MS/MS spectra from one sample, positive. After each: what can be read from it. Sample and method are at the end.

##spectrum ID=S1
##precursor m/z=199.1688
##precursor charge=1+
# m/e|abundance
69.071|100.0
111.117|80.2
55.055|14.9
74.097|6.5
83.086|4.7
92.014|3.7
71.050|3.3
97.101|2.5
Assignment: The ion is C12H23O2+. Estimated probability 1.00. RT = 2273 s.
Possible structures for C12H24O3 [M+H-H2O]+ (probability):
  CC(C)C(=O)OCC(C)(C)C(O)C(C)C 0.16
  other 0.84
Annotated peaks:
  55.055 = C4H7+ (C8H16O2 lost)
  69.071 = C5H9+ (C7H14O2 lost)
  83.086 = C6H11+ (C6H12O2 lost)
  111.117 = C8H15+ (C4H8O2 lost)

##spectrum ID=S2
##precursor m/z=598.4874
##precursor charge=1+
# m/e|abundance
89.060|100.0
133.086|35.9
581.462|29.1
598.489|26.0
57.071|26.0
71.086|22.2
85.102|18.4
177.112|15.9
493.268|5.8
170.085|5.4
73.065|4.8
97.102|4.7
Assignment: Likely formula C31H64O9 ([M+NH4]+, ion C31H68NO9+). Class: Organooxygen compounds. Estimated probability 0.97. RT = 2279 s.
Possible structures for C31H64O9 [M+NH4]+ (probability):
  CCCCCCCCCCCCCCCOCCOCCOCCOCCOCCOCCOCCOCCO 0.30
  other 0.70
Annotated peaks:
  57.071 = C4H9+
  71.086 = C5H11+
  73.065 = C4H9O+
  85.102 = C6H13+
  97.102 = C7H13+
  581.462 = C31H65O9+ (NH3 lost)
  598.489 = C31H68NO9+ precursor

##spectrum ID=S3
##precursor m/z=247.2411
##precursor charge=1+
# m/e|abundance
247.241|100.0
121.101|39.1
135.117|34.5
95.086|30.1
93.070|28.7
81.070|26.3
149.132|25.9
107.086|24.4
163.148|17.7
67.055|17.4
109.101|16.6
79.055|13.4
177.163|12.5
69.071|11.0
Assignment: The ion is C18H31+. Estimated probability 1.00. RT = 2182 s.
Annotated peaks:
  67.055 = C5H7+ (C13H24 lost)
  69.071 = C5H9+ (C13H22 lost)
  79.055 = C6H7+ (C12H24 lost)
  81.070 = C6H9+ (C12H22 lost)
  93.070 = C7H9+ (C11H22 lost)
  95.086 = C7H11+ (C11H20 lost)
  107.086 = C8H11+ (C10H20 lost)
  109.101 = C8H13+ (C10H18 lost)
  121.101 = C9H13+ (C9H18 lost)
  135.117 = C10H15+ (C8H16 lost)
  149.132 = C11H17+ (C7H14 lost)
  163.148 = C12H19+ (C6H12 lost)
  177.163 = C13H21+ (C5H10 lost)
  247.241 = C18H31+ precursor

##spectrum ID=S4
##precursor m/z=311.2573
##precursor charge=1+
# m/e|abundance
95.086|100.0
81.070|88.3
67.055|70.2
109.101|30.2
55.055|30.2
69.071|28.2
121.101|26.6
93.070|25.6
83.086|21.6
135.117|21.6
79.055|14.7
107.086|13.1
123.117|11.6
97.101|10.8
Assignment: The ion is C19H35O3+. Class: Fatty Acyls. Estimated probability 1.00. RT = 2199 s.
Annotated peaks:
  55.055 = C4H7+
  67.055 = C5H7+
  69.071 = C5H9+
  79.055 = C6H7+
  81.070 = C6H9+
  83.086 = C6H11+
  93.070 = C7H9+
  95.086 = C7H11+
  97.101 = C7H13+
  107.086 = C8H11+
  109.101 = C8H13+
  121.101 = C9H13+ (C10H22O3 lost)
  123.117 = C9H15+ (C10H20O3 lost)
  135.117 = C10H15+ (C9H20O3 lost)

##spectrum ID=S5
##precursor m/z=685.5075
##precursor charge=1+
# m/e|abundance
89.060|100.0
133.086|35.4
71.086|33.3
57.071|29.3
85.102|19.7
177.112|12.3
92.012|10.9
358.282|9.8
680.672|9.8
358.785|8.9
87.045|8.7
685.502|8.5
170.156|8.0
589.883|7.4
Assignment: Likely formula C35H72O12 ([M+H]+, ion C35H73O12+). Class: Organooxygen compounds. Estimated probability 0.94. RT = 2397 s.
Possible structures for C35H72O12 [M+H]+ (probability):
  CCCCCCCCCCCCCOCCOCCOCCOCCOCCOCCOCCOCCOCCOCCOCCO 0.30
  CC(C)CCCCCCCCCCOCCOCCOCCOCCOCCOCCOCCOCCOCCOCCOCCO 0.09
  CCCCCCC(C)CCCCCOCCOCCOCCOCCOCCOCCOCCOCCOCCOCCOCCO (in silico) 0.03
  other 0.58
Annotated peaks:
  57.071 = C4H9+
  71.086 = C5H11+
  85.102 = C6H13+
  87.045 = C4H7O2+
  89.060 = C4H9O2+
  133.086 = C6H13O3+
  177.112 = C8H17O4+

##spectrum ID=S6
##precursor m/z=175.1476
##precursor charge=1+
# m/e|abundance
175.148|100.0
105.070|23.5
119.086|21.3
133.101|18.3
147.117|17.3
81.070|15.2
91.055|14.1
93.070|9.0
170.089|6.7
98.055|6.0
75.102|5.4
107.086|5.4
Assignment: The ion is C13H19+. Estimated probability 1.00. RT = 2260 s.
Annotated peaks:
  81.070 = C6H9+ (C7H10 lost)
  91.055 = C7H7+ (C6H12 lost)
  93.070 = C7H9+ (C6H10 lost)
  105.070 = C8H9+ (C5H10 lost)
  107.086 = C8H11+ (C5H8 lost)
  119.086 = C9H11+ (C4H8 lost)
  133.101 = C10H13+ (C3H6 lost)
  147.117 = C11H15+ (C2H4 lost)
  175.148 = C13H19+ precursor

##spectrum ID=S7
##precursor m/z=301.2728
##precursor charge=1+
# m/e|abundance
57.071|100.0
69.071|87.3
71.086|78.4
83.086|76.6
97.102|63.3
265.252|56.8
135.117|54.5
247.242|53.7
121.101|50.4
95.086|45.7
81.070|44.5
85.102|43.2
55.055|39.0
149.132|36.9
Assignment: Likely formula C18H36O3 ([M+H]+, ion C18H37O3+). Class: Fatty Acyls. Estimated probability 0.99. RT = 2179 s.
Possible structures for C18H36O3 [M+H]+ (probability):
  18-hydroxyoctadecanoic acid, O=C(O)CCCCCCCCCCCCCCCCCO 0.14
  10(S)-Hydroxyoctadecanoic acid, CCCCCCCCC(O)CCCCCCCCC(=O)O 0.07
  other 0.79
Annotated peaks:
  55.055 = C4H7+
  57.071 = C4H9+
  69.071 = C5H9+
  71.086 = C5H11+
  81.070 = C6H9+
  83.086 = C6H11+
  85.102 = C6H13+
  95.086 = C7H11+
  97.102 = C7H13+
  121.101 = C9H13+ (C9H24O3 lost)
  135.117 = C10H15+ (C8H22O3 lost)
  149.132 = C11H17+ (C7H20O3 lost)
  247.242 = C18H31+ (3 H2O lost)

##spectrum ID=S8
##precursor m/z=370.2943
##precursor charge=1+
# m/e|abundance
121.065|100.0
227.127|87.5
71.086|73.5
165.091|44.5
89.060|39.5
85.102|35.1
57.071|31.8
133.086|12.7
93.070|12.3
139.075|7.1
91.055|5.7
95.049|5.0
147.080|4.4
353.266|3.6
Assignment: Likely formula C21H36O4 ([M+NH4]+, ion C21H40NO4+). Class: Phenol ethers. Estimated probability 0.96. RT = 2205 s.
Possible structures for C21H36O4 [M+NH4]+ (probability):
  CCCCCCC(C)(C)c1ccc(OCCOCCOCCO)cc1 0.29
  other 0.71
Annotated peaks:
  57.071 = C4H9+
  71.086 = C5H11+
  85.102 = C6H13+
  91.055 = C7H7+
  93.070 = C7H9+
  95.049 = C6H7O+
  121.065 = C8H9O+
  139.075 = C8H11O2+
  147.080 = C10H11O+
  165.091 = C10H13O2+

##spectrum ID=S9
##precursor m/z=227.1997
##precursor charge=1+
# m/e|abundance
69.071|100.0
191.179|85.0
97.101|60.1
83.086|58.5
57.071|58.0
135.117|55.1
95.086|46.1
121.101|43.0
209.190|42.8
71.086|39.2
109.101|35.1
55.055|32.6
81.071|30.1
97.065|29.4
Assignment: The ion is C14H27O2+. Estimated probability 1.00. RT = 2186 s.
Annotated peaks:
  55.055 = C4H7+ (C10H20O2 lost)
  57.071 = C4H9+ (C10H18O2 lost)
  69.071 = C5H9+ (C9H18O2 lost)
  71.086 = C5H11+ (C9H16O2 lost)
  81.071 = C6H9+ (C8H18O2 lost)
  83.086 = C6H11+ (C8H16O2 lost)
  95.086 = C7H11+ (C7H16O2 lost)
  97.065 = C6H9O+ (C8H18O lost)
  97.101 = C7H13+ (C7H14O2 lost)
  109.101 = C8H13+ (C6H14O2 lost)
  121.101 = C9H13+ (C5H14O2 lost)
  191.179 = C14H23+ (2 H2O lost)
  209.190 = C14H25O+ (H2O lost)

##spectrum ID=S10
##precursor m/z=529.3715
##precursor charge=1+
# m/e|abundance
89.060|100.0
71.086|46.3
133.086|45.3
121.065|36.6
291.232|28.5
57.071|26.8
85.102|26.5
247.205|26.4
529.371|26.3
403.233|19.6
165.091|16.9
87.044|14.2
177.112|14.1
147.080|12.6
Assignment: Likely formula C29H52O8 ([M+H]+, ion C29H53O8+). Class: Phenol ethers. Estimated probability 0.97. RT = 2183 s.
Possible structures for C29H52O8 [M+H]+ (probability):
  CCCCCCCCCc1ccc(OCCOCCOCCOCCOCCOCCOCCO)cc1 0.43
  CCCCCCC(C)(C)c1ccc(OCCOCCOCCOCCOCCOCCOCCO)cc1 0.05
  CCCCCCCCCc1ccccc1OCCOCCOCCOCCOCCOCCOCCO 0.03
  other 0.49
Annotated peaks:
  57.071 = C4H9+
  71.086 = C5H11+
  85.102 = C6H13+
  87.044 = C4H7O2+
  121.065 = C8H9O+
  147.080 = C10H11O+
  165.091 = C10H13O2+
  291.232 = C19H31O2+
  403.233 = C20H35O8+ (C9H18 lost)
  529.371 = C29H53O8+ precursor

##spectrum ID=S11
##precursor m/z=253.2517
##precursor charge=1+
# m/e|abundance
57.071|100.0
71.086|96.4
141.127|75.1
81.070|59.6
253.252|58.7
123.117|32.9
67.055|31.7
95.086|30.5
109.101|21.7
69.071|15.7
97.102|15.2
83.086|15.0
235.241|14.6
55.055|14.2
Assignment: The ion is C17H33O+. Class: Fatty Acyls. Estimated probability 1.00. RT = 2261 s.
Annotated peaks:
  55.055 = C4H7+ (C13H26O lost)
  57.071 = C4H9+ (C13H24O lost)
  67.055 = C5H7+ (C12H26O lost)
  69.071 = C5H9+ (C12H24O lost)
  71.086 = C5H11+ (C12H22O lost)
  81.070 = C6H9+ (C11H24O lost)
  83.086 = C6H11+ (C11H22O lost)
  95.086 = C7H11+ (C10H22O lost)
  97.102 = C7H13+ (C10H20O lost)
  109.101 = C8H13+ (C9H20O lost)
  123.117 = C9H15+ (C8H18O lost)
  141.127 = C9H17O+ (C8H16 lost)
  253.252 = C17H33O+ precursor

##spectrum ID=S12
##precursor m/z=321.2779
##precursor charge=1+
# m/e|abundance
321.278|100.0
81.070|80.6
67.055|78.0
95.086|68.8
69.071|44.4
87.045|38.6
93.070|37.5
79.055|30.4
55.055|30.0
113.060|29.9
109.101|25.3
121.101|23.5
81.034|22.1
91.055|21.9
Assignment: The ion is C21H37O2+. Estimated probability 1.00. RT = 2360 s.
Annotated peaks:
  55.055 = C4H7+
  67.055 = C5H7+
  69.071 = C5H9+
  79.055 = C6H7+
  81.034 = C5H5O+
  81.070 = C6H9+
  87.045 = C4H7O2+
  91.055 = C7H7+
  93.070 = C7H9+
  95.086 = C7H11+
  109.101 = C8H13+
  113.060 = C6H9O2+
  121.101 = C9H13+
  321.278 = C21H37O2+ precursor

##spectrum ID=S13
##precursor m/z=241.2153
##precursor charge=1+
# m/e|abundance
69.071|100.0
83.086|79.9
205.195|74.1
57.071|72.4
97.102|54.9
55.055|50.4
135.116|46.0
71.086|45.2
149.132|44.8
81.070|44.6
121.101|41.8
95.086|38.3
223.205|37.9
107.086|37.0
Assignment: The ion is C15H29O2+. Estimated probability 1.00. RT = 2178 s.
Annotated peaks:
  55.055 = C4H7+ (C11H22O2 lost)
  57.071 = C4H9+ (C11H20O2 lost)
  69.071 = C5H9+ (C10H20O2 lost)
  71.086 = C5H11+ (C10H18O2 lost)
  81.070 = C6H9+ (C9H20O2 lost)
  83.086 = C6H11+ (C9H18O2 lost)
  95.086 = C7H11+ (C8H18O2 lost)
  97.102 = C7H13+ (C8H16O2 lost)
  107.086 = C8H11+ (C7H18O2 lost)
  121.101 = C9H13+ (C6H16O2 lost)
  205.195 = C15H25+ (2 H2O lost)
  223.205 = C15H27O+ (H2O lost)

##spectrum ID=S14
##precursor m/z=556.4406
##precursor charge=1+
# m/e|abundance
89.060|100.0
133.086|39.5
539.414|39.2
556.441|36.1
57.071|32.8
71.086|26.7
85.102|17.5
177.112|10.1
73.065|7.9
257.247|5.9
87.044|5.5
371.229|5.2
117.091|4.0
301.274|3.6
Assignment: Likely formula C28H58O9 ([M+NH4]+, ion C28H62NO9+). Class: Organooxygen compounds. Estimated probability 0.96. RT = 2280 s.
Possible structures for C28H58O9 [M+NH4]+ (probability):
  Octaethylene glycol monododecyl ether, CCCCCCCCCCCCOCCOCCOCCOCCOCCOCCOCCOCCO 0.53
  other 0.47
Annotated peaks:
  57.071 = C4H9+
  71.086 = C5H11+
  73.065 = C4H9O+
  85.102 = C6H13+
  87.044 = C4H7O2+
  89.060 = C4H9O2+
  133.086 = C6H13O3+
  177.112 = C8H17O4+
  371.229 = C16H35O9+ (C12H27N lost)
  556.441 = C28H62NO9+ precursor

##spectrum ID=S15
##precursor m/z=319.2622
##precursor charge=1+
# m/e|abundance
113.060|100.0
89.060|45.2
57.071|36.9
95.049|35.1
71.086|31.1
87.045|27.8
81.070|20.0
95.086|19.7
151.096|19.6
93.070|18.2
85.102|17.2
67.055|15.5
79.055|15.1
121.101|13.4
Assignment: The ion is C21H35O2+. Estimated probability 0.98. RT = 2263 s.
Annotated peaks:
  57.071 = C4H9+
  67.055 = C5H7+
  71.086 = C5H11+
  79.055 = C6H7+
  81.070 = C6H9+
  85.102 = C6H13+
  87.045 = C4H7O2+
  93.070 = C7H9+
  95.049 = C6H7O+
  95.086 = C7H11+
  113.060 = C6H9O2+
  121.101 = C9H13+ (C12H22O2 lost)

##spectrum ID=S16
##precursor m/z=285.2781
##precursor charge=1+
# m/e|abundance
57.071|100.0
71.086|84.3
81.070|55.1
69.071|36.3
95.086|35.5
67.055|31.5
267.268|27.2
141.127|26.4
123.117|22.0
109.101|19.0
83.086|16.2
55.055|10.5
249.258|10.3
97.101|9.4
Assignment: Likely formula C18H36O2 ([M+H]+, ion C18H37O2+). Estimated probability 0.95. RT = 2391 s.
Annotated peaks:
  55.055 = C4H7+
  57.071 = C4H9+
  67.055 = C5H7+
  69.071 = C5H9+
  71.086 = C5H11+
  81.070 = C6H9+
  83.086 = C6H11+
  95.086 = C7H11+ (C11H26O2 lost)
  97.101 = C7H13+ (C11H24O2 lost)
  109.101 = C8H13+ (C10H24O2 lost)
  123.117 = C9H15+ (C9H22O2 lost)
  141.127 = C9H17O+ (C9H20O lost)
  249.258 = C18H33+ (2 H2O lost)

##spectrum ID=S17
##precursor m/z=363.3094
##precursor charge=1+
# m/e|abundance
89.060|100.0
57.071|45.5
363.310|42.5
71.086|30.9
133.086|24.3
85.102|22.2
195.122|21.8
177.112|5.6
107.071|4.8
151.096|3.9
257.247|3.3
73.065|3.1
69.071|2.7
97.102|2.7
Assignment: Level 2: 3,6,9,12-Tetraoxatetracosan-1-ol | C20H42O5 | [M+H]+ | CCCCCCCCCCCCOCCOCCOCCOCCO The spectrum does not place double bonds or branches. RT = 2313 s.
Annotated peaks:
  57.071 = C4H9+
  69.071 = C5H9+
  71.086 = C5H11+
  73.065 = C4H9O+
  85.102 = C6H13+
  97.102 = C7H13+
  107.071 = C4H11O3+
  151.096 = C6H15O4+
  195.122 = C8H19O5+ (C12H24 lost)
  257.247 = C16H33O2+ (C4H10O3 lost)
  363.310 = C20H43O5+ precursor

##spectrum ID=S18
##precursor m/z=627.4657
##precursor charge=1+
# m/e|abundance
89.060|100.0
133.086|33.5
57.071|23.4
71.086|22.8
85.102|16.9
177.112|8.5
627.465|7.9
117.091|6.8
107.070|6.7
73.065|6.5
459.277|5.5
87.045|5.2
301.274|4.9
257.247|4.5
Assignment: Likely formula C32H66O11 ([M+H]+, ion C32H67O11+). Class: Organooxygen compounds. Estimated probability 0.97. RT = 2258 s.
Possible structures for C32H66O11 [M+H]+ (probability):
  CCCCCCCCCCCCOCCOCCOCCOCCOCCOCCOCCOCCOCCOCCO 0.50
  CC(C)CC(C)CC(CC(C)C)OCCOCCOCCOCCOCCOCCOCCOCCOCCOCCO 0.05
  other 0.45
Annotated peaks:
  57.071 = C4H9+
  71.086 = C5H11+
  73.065 = C4H9O+
  85.102 = C6H13+
  87.045 = C4H7O2+
  89.060 = C4H9O2+
  107.070 = C4H11O3+
  117.091 = C6H13O2+
  133.086 = C6H13O3+
  177.112 = C8H17O4+
  257.247 = C16H33O2+
  301.274 = C18H37O3+
  627.465 = C32H67O11+ precursor

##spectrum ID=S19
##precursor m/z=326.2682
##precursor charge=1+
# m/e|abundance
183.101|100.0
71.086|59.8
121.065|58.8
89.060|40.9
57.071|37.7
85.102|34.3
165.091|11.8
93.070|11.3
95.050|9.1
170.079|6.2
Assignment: Likely formula C19H32O3 ([M+NH4]+, ion C19H36NO3+). Estimated probability 0.97. RT = 2211 s.
Possible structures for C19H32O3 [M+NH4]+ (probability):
  2-[2-[4-(2-methyloctan-2-yl)phenoxy]ethoxy]ethanol, CCCCCCC(C)(C)c1ccc(OCCOCCO)cc1 0.13
  2-[2-[4-(3,6-dimethylheptan-3-yl)phenoxy]ethoxy]ethanol, CCC(C)(CCC(C)C)c1ccc(OCCOCCO)cc1 0.05
  2-[2-(4-nonan-2-ylphenoxy)ethoxy]ethanol, CCCCCCCC(C)c1ccc(OCCOCCO)cc1 0.04
  other 0.78
Annotated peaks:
  57.071 = C4H9+
  71.086 = C5H11+
  85.102 = C6H13+
  93.070 = C7H9+
  95.050 = C6H7O+
  121.065 = C8H9O+
  165.091 = C10H13O2+ (C9H23NO lost)
  183.101 = C10H15O3+ (C9H21N lost)

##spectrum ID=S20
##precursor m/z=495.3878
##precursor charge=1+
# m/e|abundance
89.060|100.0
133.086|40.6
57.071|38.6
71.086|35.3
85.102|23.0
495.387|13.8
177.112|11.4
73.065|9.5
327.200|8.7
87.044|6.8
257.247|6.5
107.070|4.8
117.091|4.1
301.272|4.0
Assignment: Likely formula C26H54O8 ([M+H]+, ion C26H55O8+). Class: Organooxygen compounds. Estimated probability 0.97. RT = 2293 s.
Possible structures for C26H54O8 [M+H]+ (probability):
  Dodecylheptaglycol, CCCCCCCCCCCCOCCOCCOCCOCCOCCOCCOCCO 0.50
  other 0.50
Annotated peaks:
  57.071 = C4H9+
  71.086 = C5H11+
  73.065 = C4H9O+
  85.102 = C6H13+
  87.044 = C4H7O2+
  89.060 = C4H9O2+
  107.070 = C4H11O3+
  117.091 = C6H13O2+
  133.086 = C6H13O3+
  177.112 = C8H17O4+
  257.247 = C16H33O2+
  495.387 = C26H55O8+ precursor

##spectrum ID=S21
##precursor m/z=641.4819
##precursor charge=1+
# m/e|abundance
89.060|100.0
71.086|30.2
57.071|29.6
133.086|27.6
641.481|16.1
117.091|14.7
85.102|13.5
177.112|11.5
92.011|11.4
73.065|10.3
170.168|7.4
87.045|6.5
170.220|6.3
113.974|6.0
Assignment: The ion is C33H69O11+. Class: Organooxygen compounds. Estimated probability 0.99. RT = 2406 s.
Annotated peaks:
  57.071 = C4H9+
  71.086 = C5H11+
  73.065 = C4H9O+
  85.102 = C6H13+
  87.045 = C4H7O2+
  89.060 = C4H9O2+
  117.091 = C6H13O2+
  133.086 = C6H13O3+
  177.112 = C8H17O4+
  641.481 = C33H69O11+ precursor

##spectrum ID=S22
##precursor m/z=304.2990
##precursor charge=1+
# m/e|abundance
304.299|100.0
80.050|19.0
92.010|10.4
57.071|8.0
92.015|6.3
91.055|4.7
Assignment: The ion is C21H38N+. Class: Pyridines and derivatives. Estimated probability 1.00. RT = 2333 s.
Annotated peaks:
  57.071 = C4H9+
  80.050 = C5H6N+
  91.055 = C7H7+
  304.299 = C21H38N+ precursor

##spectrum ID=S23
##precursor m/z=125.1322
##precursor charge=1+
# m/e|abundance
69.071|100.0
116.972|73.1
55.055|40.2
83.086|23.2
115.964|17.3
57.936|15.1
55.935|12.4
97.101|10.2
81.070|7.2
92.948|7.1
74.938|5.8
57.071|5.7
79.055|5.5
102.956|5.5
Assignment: The ion is C9H17+. Estimated probability 0.92. RT = 2259 s.
Annotated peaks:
  55.055 = C4H7+ (C5H10 lost)
  57.071 = C4H9+ (C5H8 lost)
  69.071 = C5H9+ (C4H8 lost)
  81.070 = C6H9+ (C3H8 lost)
  83.086 = C6H11+ (C3H6 lost)
  97.101 = C7H13+ (C2H4 lost)

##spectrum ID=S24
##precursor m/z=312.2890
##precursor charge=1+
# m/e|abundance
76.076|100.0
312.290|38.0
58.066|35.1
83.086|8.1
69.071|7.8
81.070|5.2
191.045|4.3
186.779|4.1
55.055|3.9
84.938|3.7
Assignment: Likely formula C19H37NO2 ([M+H]+, ion C19H38NO2+). Class: Fatty Acyls. Estimated probability 0.95. RT = 2322 s.
Annotated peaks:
  58.066 = C3H8N+
  69.071 = C5H9+
  76.076 = C3H10NO+
  81.070 = C6H9+
  83.086 = C6H11+
  312.290 = C19H38NO2+ precursor

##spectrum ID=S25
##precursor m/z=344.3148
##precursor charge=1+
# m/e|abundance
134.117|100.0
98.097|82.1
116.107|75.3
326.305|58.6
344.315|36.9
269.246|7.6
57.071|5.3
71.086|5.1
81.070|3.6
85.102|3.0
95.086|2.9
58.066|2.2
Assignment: Likely formula C20H41NO3 ([M+H]+, ion C20H42NO3+). Class: Fatty Acyls. Estimated probability 1.00. RT = 2185 s.
Possible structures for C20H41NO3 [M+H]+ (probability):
  N,N-bis(2-hydroxypropyl)tetradecanamide, CCCCCCCCCCCCCC(=O)N(CC(C)O)CC(C)O 0.48
  other 0.52
Annotated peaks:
  57.071 = C4H9+
  71.086 = C5H11+
  98.097 = C6H12N+
  116.107 = C6H14NO+
  134.117 = C6H16NO2+
  344.315 = C20H42NO3+ precursor

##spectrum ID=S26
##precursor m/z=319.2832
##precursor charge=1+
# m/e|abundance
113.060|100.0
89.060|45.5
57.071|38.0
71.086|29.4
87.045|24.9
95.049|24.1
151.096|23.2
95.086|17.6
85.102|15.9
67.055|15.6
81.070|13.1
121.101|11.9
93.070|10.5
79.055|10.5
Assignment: Likely formula C18H38O4 ([M+H]+, ion C18H39O4+). Class: Organooxygen compounds. Estimated probability 0.94. RT = 2262 s.
Annotated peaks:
  57.071 = C4H9+
  67.055 = C5H7+
  71.086 = C5H11+
  79.055 = C6H7+
  81.070 = C6H9+
  85.102 = C6H13+
  87.045 = C4H7O2+
  93.070 = C7H9+
  95.049 = C6H7O+
  95.086 = C7H11+
  113.060 = C6H9O2+
  121.101 = C9H13+ (C9H26O4 lost)
  151.096 = C6H15O4+ (C12H24 lost)

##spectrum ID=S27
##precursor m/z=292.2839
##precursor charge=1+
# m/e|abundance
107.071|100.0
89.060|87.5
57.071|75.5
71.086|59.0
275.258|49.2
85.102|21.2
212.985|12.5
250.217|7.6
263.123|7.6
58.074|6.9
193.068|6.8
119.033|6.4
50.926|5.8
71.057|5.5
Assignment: Likely formula C16H34O3 ([M+NH4]+, ion C16H38NO3+). Class: Organooxygen compounds. Estimated probability 0.92. RT = 2318 s.
Possible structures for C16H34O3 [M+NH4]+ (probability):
  2-(2-dodecoxyethoxy)ethanol, CCCCCCCCCCCCOCCOCCO 0.58
  other 0.42
Annotated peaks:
  57.071 = C4H9+
  71.086 = C5H11+
  85.102 = C6H13+
  107.071 = C4H11O3+ (C12H27N lost)
  275.258 = C16H35O3+ (NH3 lost)

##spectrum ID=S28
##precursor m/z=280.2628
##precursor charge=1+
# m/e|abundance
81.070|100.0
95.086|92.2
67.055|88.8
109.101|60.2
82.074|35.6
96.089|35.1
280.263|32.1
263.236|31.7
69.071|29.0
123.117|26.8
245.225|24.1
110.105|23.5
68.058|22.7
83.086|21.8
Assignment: The ion is C18H34NO+. Estimated probability 0.95. RT = 2405 s.
Annotated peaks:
  67.055 = C5H7+
  69.071 = C5H9+
  81.070 = C6H9+ (C12H25NO lost)
  83.086 = C6H11+ (C12H23NO lost)
  95.086 = C7H11+ (C11H23NO lost)
  109.101 = C8H13+ (C10H21NO lost)
  123.117 = C9H15+ (C9H19NO lost)
  280.263 = C18H34NO+ precursor

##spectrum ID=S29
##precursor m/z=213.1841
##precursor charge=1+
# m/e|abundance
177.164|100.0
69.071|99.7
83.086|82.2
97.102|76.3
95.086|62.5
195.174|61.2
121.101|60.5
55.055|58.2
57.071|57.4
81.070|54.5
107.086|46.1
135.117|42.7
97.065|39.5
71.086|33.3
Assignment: The ion is C13H25O2+. Estimated probability 1.00. RT = 2185 s.
Possible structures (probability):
  13-Hydroxytridecanoic acid, O=C(O)CCCCCCCCCCCCO as [M+H-H2O]+ 0.04
  delta-Tridecalactone, CCCCCCCCC1CCCC(=O)O1 as [M+H]+ 0.04
  8-hydroxytridecanoic acid, CCCCCC(O)CCCCCCC(=O)O as [M+H-H2O]+ 0.03
  other 0.89
Annotated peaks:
  55.055 = C4H7+ (C9H18O2 lost)
  57.071 = C4H9+ (C9H16O2 lost)
  69.071 = C5H9+ (C8H16O2 lost)
  71.086 = C5H11+ (C8H14O2 lost)
  81.070 = C6H9+ (C7H16O2 lost)
  83.086 = C6H11+ (C7H14O2 lost)
  95.086 = C7H11+ (C6H14O2 lost)
  97.065 = C6H9O+ (C7H16O lost)
  97.102 = C7H13+ (C6H12O2 lost)
  107.086 = C8H11+ (C5H14O2 lost)
  135.117 = C10H15+ (C3H10O2 lost)
  177.164 = C13H21+ (2 H2O lost)
  195.174 = C13H23O+ (H2O lost)

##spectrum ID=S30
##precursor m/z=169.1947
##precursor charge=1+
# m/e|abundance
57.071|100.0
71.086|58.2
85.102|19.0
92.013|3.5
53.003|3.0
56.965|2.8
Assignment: The ion is C12H25+. Estimated probability 0.99. RT = 2275 s.
Annotated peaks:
  57.071 = C4H9+ (C8H16 lost)
  71.086 = C5H11+ (C7H14 lost)
  85.102 = C6H13+ (C6H12 lost)

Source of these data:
Instrument: Q Exactive
Material: sewage sludge
Method: iterative inclusion list acquisition
Data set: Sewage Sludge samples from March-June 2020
